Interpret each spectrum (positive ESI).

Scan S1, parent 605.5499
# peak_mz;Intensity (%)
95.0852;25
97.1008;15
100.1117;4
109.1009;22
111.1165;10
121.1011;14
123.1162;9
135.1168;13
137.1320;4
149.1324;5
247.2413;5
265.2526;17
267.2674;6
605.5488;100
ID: Likely formula C39H74O5 ([M+H-H2O]+, ion C39H73O4+). Likely class: Glycerolipids. (p = 0.92). It comes off at 689 s.

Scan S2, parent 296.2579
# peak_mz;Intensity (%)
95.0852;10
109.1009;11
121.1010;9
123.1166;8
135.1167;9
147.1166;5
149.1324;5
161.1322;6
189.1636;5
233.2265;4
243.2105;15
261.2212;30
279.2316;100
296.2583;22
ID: The ion is C18H34NO2+. (p = 1.00). It comes off at 694 s.

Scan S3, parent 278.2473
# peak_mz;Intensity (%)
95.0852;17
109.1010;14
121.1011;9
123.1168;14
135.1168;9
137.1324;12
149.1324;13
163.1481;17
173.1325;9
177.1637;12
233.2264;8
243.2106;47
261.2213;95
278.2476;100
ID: The ion is C18H32NO+. (p = 0.98). It comes off at 700 s.

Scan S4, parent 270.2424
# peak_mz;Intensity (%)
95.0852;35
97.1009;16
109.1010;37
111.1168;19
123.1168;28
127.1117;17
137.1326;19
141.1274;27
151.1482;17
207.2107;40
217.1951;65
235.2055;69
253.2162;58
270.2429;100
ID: The ion is C16H32NO2+. (p = 0.99). It comes off at 711 s.

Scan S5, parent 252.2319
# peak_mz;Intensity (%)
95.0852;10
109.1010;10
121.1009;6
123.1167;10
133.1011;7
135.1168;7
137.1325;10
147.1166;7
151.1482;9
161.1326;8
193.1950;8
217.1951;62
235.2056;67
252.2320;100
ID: The ion is C16H30NO+. Likely class: Fatty Acyls. (p = 0.98). It comes off at 728 s.

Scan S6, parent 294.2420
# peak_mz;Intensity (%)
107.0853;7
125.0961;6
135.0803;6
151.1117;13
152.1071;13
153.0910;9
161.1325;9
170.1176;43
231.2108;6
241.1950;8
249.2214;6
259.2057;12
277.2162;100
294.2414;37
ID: The ion is C18H32NO2+. Likely class: Fatty Acyls. (p = 0.98). It comes off at 750 s.

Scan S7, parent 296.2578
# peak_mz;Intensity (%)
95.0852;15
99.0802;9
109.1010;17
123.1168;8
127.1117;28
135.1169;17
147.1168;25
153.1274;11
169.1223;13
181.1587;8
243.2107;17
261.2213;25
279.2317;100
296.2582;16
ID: The ion is C18H34NO2+. (p = 0.99). It comes off at 759 s.

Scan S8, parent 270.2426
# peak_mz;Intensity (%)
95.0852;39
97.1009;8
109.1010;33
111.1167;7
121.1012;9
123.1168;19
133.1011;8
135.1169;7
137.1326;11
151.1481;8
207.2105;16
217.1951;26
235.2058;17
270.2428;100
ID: The ion is C16H32NO2+. (p = 0.99). It comes off at 782 s.

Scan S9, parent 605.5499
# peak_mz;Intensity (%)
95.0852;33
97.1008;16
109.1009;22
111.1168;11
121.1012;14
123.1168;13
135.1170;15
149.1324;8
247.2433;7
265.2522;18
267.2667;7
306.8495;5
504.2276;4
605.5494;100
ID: Likely formula C39H74O5 ([M+H-H2O]+, ion C39H73O4+). Likely class: Glycerolipids. (p = 0.91). It comes off at 783 s.

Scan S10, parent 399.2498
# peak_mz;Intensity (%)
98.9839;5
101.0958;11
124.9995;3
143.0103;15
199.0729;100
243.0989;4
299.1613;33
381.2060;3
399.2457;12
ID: [M+H]+, C18H39O7P, CCCCOCCOP(=O)(OCCOCCCC)OCCOCCCC, Tri(butoxyethyl)phosphate [level 2]. Compound class: Organic acids and derivatives / Organic phosphoric acids and derivatives. It comes off at 788 s.

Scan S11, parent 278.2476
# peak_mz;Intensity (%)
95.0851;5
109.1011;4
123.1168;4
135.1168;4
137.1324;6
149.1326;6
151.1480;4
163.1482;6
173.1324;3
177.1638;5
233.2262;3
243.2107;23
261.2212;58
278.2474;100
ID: The ion is C18H32NO+. (p = 0.99). It comes off at 805 s.

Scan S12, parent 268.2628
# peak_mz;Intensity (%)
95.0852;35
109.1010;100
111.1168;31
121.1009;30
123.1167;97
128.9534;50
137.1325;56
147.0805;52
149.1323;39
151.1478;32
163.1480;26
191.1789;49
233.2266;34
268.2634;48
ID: Likely formula C17H30O ([M+NH4]+, ion C17H34NO+). (p = 0.97). It comes off at 809 s.
Candidates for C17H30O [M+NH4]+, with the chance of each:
- CC(=O)CC1C(C)CCC2C(C)(C)CCCC12C (in silico): 0.12
- not listed: 0.88

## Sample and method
Species: Homo sapiens
MS platform: LTQ Orbitrap Velos
Preparation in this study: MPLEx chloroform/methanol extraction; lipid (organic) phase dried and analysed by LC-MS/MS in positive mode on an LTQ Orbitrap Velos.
Method: lipidomics, positive mode
Material: Calu-3 2B4 cells
Time: 24 hours
Treatment: mock infection
Study: Human Calu-3 cell lipidome response to an icMERS coronavirus
